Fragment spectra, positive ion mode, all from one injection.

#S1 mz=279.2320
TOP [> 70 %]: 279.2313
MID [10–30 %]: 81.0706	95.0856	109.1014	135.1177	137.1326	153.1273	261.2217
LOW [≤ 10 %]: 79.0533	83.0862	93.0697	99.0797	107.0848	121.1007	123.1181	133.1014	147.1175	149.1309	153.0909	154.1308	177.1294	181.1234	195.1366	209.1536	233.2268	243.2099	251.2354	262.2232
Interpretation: Composition C18H31O2+; not identified further. RT = 6.3 min

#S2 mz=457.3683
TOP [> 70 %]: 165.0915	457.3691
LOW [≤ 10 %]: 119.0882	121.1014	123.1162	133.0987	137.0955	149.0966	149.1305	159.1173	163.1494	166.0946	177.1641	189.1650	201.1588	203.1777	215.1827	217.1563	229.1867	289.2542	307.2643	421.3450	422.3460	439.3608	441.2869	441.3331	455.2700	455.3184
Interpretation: Composition C30H49O3+; not identified further. Likely class: Prenol lipids. RT = 6.3 min

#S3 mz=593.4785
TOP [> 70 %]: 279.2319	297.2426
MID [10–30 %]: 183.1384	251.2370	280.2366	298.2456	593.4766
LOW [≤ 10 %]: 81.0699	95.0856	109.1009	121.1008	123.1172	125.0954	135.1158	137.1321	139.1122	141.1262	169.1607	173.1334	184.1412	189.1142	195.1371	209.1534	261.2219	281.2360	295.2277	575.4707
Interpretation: Composition C36H65O6+; not identified further. RT = 6.3 min

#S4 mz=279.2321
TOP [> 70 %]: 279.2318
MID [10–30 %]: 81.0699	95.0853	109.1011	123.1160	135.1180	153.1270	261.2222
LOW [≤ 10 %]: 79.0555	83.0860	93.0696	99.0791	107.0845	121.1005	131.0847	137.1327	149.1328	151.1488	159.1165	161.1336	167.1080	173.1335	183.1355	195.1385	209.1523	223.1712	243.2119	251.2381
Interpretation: Composition C18H31O2+; not identified further. RT = 6.3 min

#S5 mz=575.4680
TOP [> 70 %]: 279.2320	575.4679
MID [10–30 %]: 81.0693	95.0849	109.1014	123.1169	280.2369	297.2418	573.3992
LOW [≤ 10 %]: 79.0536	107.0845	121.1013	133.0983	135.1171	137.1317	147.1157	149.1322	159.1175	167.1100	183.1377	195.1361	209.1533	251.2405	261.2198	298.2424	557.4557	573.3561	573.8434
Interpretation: Composition C36H63O5+; not identified further. This ion alone may not settle the call. RT = 6.3 min

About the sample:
Species: Homo sapiens
MS platform: maXis
Material: feces
Study: Danone fermentation study
